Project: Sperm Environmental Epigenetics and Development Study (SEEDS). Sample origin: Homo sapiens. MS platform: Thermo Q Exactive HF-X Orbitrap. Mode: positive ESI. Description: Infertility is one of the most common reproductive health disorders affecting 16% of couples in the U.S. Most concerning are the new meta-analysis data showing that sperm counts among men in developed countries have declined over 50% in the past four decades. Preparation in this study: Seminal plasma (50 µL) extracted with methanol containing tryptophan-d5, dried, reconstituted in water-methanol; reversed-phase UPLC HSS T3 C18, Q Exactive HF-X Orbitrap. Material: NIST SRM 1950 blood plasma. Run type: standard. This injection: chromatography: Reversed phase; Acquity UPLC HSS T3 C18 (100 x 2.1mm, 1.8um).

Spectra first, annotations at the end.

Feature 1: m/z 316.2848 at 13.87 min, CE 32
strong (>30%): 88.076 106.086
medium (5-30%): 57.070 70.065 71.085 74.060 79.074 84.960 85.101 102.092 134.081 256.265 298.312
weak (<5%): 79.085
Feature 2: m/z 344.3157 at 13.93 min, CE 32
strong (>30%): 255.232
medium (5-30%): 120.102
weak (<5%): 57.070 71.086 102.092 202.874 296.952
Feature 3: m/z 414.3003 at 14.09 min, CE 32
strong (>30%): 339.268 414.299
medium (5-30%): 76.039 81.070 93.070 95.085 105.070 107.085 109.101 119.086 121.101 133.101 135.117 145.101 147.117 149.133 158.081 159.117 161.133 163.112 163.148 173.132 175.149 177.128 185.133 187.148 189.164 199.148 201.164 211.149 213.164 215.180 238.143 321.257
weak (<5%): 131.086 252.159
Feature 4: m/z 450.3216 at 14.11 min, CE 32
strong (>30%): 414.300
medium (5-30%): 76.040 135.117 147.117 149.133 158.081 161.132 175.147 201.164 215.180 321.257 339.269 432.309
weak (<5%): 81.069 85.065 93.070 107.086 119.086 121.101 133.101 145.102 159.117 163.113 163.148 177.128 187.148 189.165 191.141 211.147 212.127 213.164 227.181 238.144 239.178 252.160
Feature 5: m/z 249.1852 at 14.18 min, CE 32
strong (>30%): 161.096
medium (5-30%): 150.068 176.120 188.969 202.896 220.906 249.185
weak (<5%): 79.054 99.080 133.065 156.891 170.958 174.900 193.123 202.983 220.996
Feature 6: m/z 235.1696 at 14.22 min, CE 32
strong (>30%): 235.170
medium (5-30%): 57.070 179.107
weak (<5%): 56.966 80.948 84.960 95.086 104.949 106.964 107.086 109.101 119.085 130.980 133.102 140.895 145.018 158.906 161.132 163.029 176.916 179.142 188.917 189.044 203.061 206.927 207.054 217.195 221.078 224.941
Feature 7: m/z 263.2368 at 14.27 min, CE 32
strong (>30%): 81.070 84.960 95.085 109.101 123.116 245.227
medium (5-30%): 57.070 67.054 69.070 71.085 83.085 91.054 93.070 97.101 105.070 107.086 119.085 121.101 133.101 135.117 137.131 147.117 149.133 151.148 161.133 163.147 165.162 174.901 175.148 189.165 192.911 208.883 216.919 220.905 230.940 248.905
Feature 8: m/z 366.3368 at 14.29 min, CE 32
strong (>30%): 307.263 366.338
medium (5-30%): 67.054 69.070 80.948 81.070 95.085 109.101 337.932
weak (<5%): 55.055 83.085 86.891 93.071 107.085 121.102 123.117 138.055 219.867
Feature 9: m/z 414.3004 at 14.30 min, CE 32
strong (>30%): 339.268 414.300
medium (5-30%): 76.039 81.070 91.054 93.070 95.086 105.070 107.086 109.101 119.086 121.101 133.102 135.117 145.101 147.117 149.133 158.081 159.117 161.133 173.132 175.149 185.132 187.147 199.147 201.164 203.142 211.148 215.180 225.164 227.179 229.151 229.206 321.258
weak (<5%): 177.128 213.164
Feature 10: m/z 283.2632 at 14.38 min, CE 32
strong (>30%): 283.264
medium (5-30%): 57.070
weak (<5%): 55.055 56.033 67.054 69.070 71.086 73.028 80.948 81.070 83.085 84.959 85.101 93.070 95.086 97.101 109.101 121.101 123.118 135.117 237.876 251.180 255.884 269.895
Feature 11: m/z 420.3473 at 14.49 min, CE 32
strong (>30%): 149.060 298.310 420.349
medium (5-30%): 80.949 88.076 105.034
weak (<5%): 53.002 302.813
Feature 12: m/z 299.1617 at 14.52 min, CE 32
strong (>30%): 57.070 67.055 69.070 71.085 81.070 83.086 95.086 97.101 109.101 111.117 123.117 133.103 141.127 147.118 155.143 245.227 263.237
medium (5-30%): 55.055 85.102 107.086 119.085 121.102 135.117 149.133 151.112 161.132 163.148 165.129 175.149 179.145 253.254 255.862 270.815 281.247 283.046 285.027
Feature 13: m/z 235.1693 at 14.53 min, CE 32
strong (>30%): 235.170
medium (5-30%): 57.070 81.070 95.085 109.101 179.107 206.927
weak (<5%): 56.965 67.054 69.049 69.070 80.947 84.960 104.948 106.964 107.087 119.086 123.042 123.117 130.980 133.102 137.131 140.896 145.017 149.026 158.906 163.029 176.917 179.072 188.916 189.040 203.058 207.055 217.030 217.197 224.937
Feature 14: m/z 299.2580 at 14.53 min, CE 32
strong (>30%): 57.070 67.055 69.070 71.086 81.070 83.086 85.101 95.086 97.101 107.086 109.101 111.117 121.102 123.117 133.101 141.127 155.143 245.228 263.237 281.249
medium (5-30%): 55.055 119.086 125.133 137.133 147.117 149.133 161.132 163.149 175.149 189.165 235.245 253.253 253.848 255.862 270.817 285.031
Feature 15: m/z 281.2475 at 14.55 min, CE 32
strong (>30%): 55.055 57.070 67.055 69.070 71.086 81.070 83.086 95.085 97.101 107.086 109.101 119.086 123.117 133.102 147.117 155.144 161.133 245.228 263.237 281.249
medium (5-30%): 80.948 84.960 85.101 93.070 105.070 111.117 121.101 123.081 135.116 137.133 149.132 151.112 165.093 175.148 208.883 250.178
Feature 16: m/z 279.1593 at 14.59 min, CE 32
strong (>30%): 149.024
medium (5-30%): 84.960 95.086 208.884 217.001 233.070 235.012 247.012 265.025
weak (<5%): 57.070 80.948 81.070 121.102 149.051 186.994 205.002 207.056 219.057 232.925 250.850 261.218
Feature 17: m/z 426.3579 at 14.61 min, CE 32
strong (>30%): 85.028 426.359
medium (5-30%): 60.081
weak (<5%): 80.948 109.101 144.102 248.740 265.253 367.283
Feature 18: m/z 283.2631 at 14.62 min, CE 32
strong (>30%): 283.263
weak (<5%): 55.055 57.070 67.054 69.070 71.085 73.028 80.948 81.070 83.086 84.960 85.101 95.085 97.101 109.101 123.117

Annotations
1 (316.2848): Ion formula C18H38NO3+; adduct and structure open.
Assigned peaks: 57.070 C4H9+; 70.065 C4H8N+; 71.085 C5H11+; 74.060 C3H8NO+; 85.101 C6H13+; 88.076 C4H10NO+; 102.092 C5H12NO+; 106.086 C4H12NO2+; 134.081 C5H12NO3+
Possible structures for C18H37NO3 [M+H]+ (probability): N,N-bis(2-hydroxyethyl)tetradecanamide, CCCCCCCCCCCCCC(=O)N(CCO)CCO (0.25); none of these (0.75)
2 (344.3157): Ion formula C20H42NO3+; adduct and structure open.
Assigned peaks: 120.102 C5H14NO2+; 255.232 C16H31O2+ (C4H11NO lost)
3 (414.3003): Ion formula C26H40NO3+; adduct and structure open. Likely class: Steroids and steroid derivatives.
Assigned peaks: 76.039 C2H6NO2+; 81.070 C6H9+; 93.070 C7H9+; 95.085 C7H11+; 105.070 C8H9+; 107.085 C8H11+; 109.101 C8H13+; 119.086 C9H11+; 121.101 C9H13+; 131.086 C10H11+; 133.101 C10H13+; 135.117 C10H15+; 145.101 C11H13+; 147.117 C11H15+; 149.133 C11H17+; 158.081 C7H12NO3+; 159.117 C12H15+; 161.133 C12H17+; 163.112 C11H15O+; 163.148 C12H19+; 173.132 C13H17+; 175.149 C13H19+; 177.128 C12H17O+; 185.133 C14H17+; 187.148 C14H19+; 189.164 C14H21+; 199.148 C15H19+; 201.164 C15H21+; 211.149 C16H19+; 213.164 C16H21+; 215.180 C16H23+; 238.143 C13H20NO3+; 252.159 C14H22NO3+; 321.257 C24H33+ (C2H7NO3 lost); 339.268 C24H35O+ (C2H5NO2 lost); 414.299 C26H40NO3+ precursor
4 (450.3216): [M+H]+, C26H43NO5, CC(CCC(=O)NCC(=O)O)C1CCC2C3C(O)CC4CC(O)CCC4(C)C3CCC12C, Glycoursodeoxycholic acid [level 2] Alternative with the same formula: glycodeoxycholic acid (CC(CCC(=O)NCC(=O)O)C1CCC2C3CCC4CC(O)CCC4(C)C3CC(O)C12C).
Assigned peaks: 76.040 C2H6NO2+; 81.069 C6H9+; 85.065 C5H9O+; 93.070 C7H9+; 107.086 C8H11+; 119.086 C9H11+; 121.101 C9H13+; 133.101 C10H13+; 135.117 C10H15+; 145.102 C11H13+; 147.117 C11H15+; 149.133 C11H17+; 158.081 C7H12NO3+; 159.117 C12H15+; 161.132 C12H17+; 163.113 C11H15O+; 163.148 C12H19+; 175.147 C13H19+; 177.128 C12H17O+; 187.148 C14H19+; 189.165 C14H21+; 201.164 C15H21+; 213.164 C16H21+; 215.180 C16H23+; 238.144 C13H20NO3+; 252.160 C14H22NO3+; 339.269 C24H35O+; 414.300 C26H40NO3+ (2 H2O lost)
5 (249.1852): Ion formula C16H25O2+; adduct and structure open. (p = 0.96).
Assigned peaks: 133.065 C9H9O+; 161.096 C11H13O+ (C5H12O lost); 176.120 C12H16O+•; 249.185 C16H25O2+ precursor
6 (235.1696): Ion formula C15H23O2+; adduct and structure open.
Assigned peaks: 57.070 C4H9+; 95.086 C7H11+; 107.086 C8H11+; 109.101 C8H13+; 119.085 C9H11+; 133.102 C10H13+; 179.107 C11H15O2+ (C4H8 lost); 235.170 C15H23O2+ precursor
Possible structures for C15H22O2 [M+H]+ (probability): 3,5-Ditert-butyl-4-hydroxybenzaldehyde, CC(C)(C)c1cc(C=O)cc(C(C)(C)C)c1O (0.23); 3,5-Di-tert-butylsalicylaldehyde, CC(C)(C)c1cc(C=O)c(O)c(C(C)(C)C)c1 (0.06); butan-2-yl 4-tert-butylbenzoate, CCC(C)OC(=O)c1ccc(C(C)(C)C)cc1 (0.04); butyl 3-tert-butylbenzoate, CCCCOC(=O)c1cccc(C(C)(C)C)c1 (0.03); none of these (0.64)
7 (263.2368): Ion formula C18H31O+; adduct and structure open. Likely class: Fatty Acyls.
Assigned peaks: 57.070 C4H9+; 67.054 C5H7+; 69.070 C5H9+; 71.085 C5H11+; 81.070 C6H9+; 83.085 C6H11+; 91.054 C7H7+; 93.070 C7H9+; 95.085 C7H11+; 97.101 C7H13+; 105.070 C8H9+; 107.086 C8H11+; 109.101 C8H13+; 119.085 C9H11+; 121.101 C9H13+; 123.116 C9H15+; 133.101 C10H13+; 135.117 C10H15+; 147.117 C11H15+; 149.133 C11H17+; 151.148 C11H19+; 161.133 C12H17+; 175.148 C13H19+ (C5H12O lost); 189.165 C14H21+ (C4H10O lost); 245.227 C18H29+ (H2O lost)
8 (366.3368): Ion C23H44NO2+, likely [M]+ of C23H44NO2; structure open. (p = 0.88).
Assigned peaks: 55.055 C4H7+; 67.054 C5H7+; 69.070 C5H9+; 81.070 C6H9+; 95.085 C7H11+; 109.101 C8H13+; 307.263 C20H35O2+ (C3H9N lost); 366.338 C23H44NO2+ precursor
9 (414.3004): Ion formula C26H40NO3+; adduct and structure open. Likely class: Steroids and steroid derivatives. (p = 1.00).
Assigned peaks: 76.039 C2H6NO2+; 81.070 C6H9+; 91.054 C7H7+; 93.070 C7H9+; 95.086 C7H11+; 105.070 C8H9+; 107.086 C8H11+; 109.101 C8H13+; 119.086 C9H11+; 121.101 C9H13+; 133.102 C10H13+; 135.117 C10H15+; 145.101 C11H13+; 147.117 C11H15+; 149.133 C11H17+; 158.081 C7H12NO3+; 159.117 C12H15+; 161.133 C12H17+; 173.132 C13H17+; 175.149 C13H19+; 177.128 C12H17O+; 201.164 C15H21+; 203.142 C14H19O+; 211.148 C16H19+; 213.164 C16H21+; 215.180 C16H23+; 225.164 C17H21+; 227.179 C17H23+; 321.258 C24H33+ (C2H7NO3 lost); 339.268 C24H35O+ (C2H5NO2 lost); 414.300 C26H40NO3+ precursor
10 (283.2632): Ion formula C18H35O2+; adduct and structure open.
Assigned peaks: 55.055 C4H7+; 57.070 C4H9+; 67.054 C5H7+; 69.070 C5H9+; 71.086 C5H11+; 73.028 C3H5O2+; 81.070 C6H9+; 83.085 C6H11+; 85.101 C6H13+; 93.070 C7H9+; 95.086 C7H11+; 97.101 C7H13+; 109.101 C8H13+; 121.101 C9H13+; 123.118 C9H15+; 135.117 C10H15+; 283.264 C18H35O2+ precursor
Possible structures for C18H36O3 [M+H-H2O]+ (probability): 2-Hydroxyethyl palmitate, CCCCCCCCCCCCCCCC(=O)OCCO (0.28); none of these (0.72)
11 (420.3473): Ion C26H46NO3+, likely [M+H]+ of C26H45NO3; structure open. Likely class: Benzene and substituted derivatives.
Assigned peaks: 53.002 C3HO+; 88.076 C4H10NO+; 105.034 C7H5O+; 149.060 C9H9O2+; 298.310 C19H40NO+; 420.349 C26H46NO3+ precursor
Possible structures for C26H45NO3 [M+H]+ (probability): CCCCCCCCCCCCCCCN(CCO)CCOC(=O)c1ccccc1 (in silico) (0.23); none of these (0.77)
12 (299.1617): Ion formula C17H24NaO3+; adduct and structure open. This ion alone may not settle the call. (p = 0.92).
Assigned peaks: 55.055 C4H7+; 57.070 C4H9+; 67.055 C5H7+; 69.070 C5H9+; 71.085 C5H11+; 81.070 C6H9+; 83.086 C6H11+; 85.102 C6H13+; 95.086 C7H11+; 97.101 C7H13+; 107.086 C8H11+; 109.101 C8H13+; 111.117 C8H15+; 119.085 C9H11+; 121.102 C9H13+; 123.117 C9H15+; 135.117 C10H15+; 141.127 C9H17O+; 149.133 C11H17+; 151.112 C10H15O+; 155.143 C10H19O+; 161.132 C12H17+; 163.148 C12H19+
13 (235.1693): Ion formula C15H23O2+; adduct and structure open. Likely class: Prenol lipids. (p = 0.99).
Assigned peaks: 57.070 C4H9+; 67.054 C5H7+; 69.070 C5H9+; 81.070 C6H9+; 95.085 C7H11+; 107.087 C8H11+; 109.101 C8H13+; 119.086 C9H11+; 123.117 C9H15+; 133.102 C10H13+; 179.107 C11H15O2+ (C4H8 lost); 235.170 C15H23O2+ precursor
14 (299.2580): Ion formula C18H35O3+; adduct and structure open. Likely class: Fatty Acyls. (p = 1.00).
Assigned peaks: 55.055 C4H7+; 57.070 C4H9+; 67.055 C5H7+; 69.070 C5H9+; 71.086 C5H11+; 81.070 C6H9+; 83.086 C6H11+; 85.101 C6H13+; 95.086 C7H11+; 97.101 C7H13+; 107.086 C8H11+; 109.101 C8H13+; 111.117 C8H15+; 119.086 C9H11+; 121.102 C9H13+; 123.117 C9H15+; 125.133 C9H17+; 133.101 C10H13+; 137.133 C10H17+; 141.127 C9H17O+; 147.117 C11H15+; 149.133 C11H17+; 155.143 C10H19O+; 161.132 C12H17+; 163.149 C12H19+; 253.253 C17H33O+ (CH2O2 lost); 263.237 C18H31O+ (2 H2O lost); 281.249 C18H33O2+ (H2O lost)
15 (281.2475): Ion formula C18H33O2+; adduct and structure open. Likely class: Fatty Acyls.
Assigned peaks: 55.055 C4H7+; 57.070 C4H9+; 67.055 C5H7+; 69.070 C5H9+; 71.086 C5H11+; 81.070 C6H9+; 83.086 C6H11+; 85.101 C6H13+; 93.070 C7H9+; 95.085 C7H11+; 97.101 C7H13+; 105.070 C8H9+; 107.086 C8H11+; 109.101 C8H13+; 111.117 C8H15+; 119.086 C9H11+; 121.101 C9H13+; 123.081 C8H11O+; 123.117 C9H15+; 133.102 C10H13+; 135.116 C10H15+; 137.133 C10H17+; 147.117 C11H15+; 149.132 C11H17+; 151.112 C10H15O+; 155.144 C10H19O+; 263.237 C18H31O+ (H2O lost); 281.249 C18H33O2+ precursor
16 (279.1593): Ion formula C16H23O4+; adduct and structure open. Likely class: Benzene and substituted derivatives.
Assigned peaks: 57.070 C4H9+; 95.086 C7H11+; 149.024 C8H5O3+
Possible structures for C16H22O4 [M+H]+ (probability): Dibutyl phthalate, CCCCOC(=O)c1ccccc1C(=O)OCCCC (0.26); O=C1CCC2(CC1)OOC1(O2)C2CC3CC(C2)CC1C3 (0.17); Diisobutyl phthalate, CC(C)COC(=O)c1ccccc1C(=O)OCC(C)C (0.06); Octyl hydrogen phthalate, CCCCCCCCOC(=O)c1ccccc1C(=O)O (0.03); none of these (0.48)
17 (426.3579): Fragments are those of a acylcarnitine. Mass fits CAR 18:1, C25H47NO4, as [M+H]+. The chain is known only by its carbons and double bonds.
Assigned peaks: 60.081 C3H10N+; 85.028 C4H5O2+; 426.359 C25H48NO4+ precursor
18 (283.2631): Ion formula C18H35O2+; adduct and structure open. May be an in-source fragment.
Assigned peaks: 55.055 C4H7+; 57.070 C4H9+; 67.054 C5H7+; 69.070 C5H9+; 71.085 C5H11+; 73.028 C3H5O2+; 81.070 C6H9+; 83.086 C6H11+; 85.101 C6H13+; 95.085 C7H11+; 97.101 C7H13+; 109.101 C8H13+; 123.117 C9H15+; 283.263 C18H35O2+ precursor
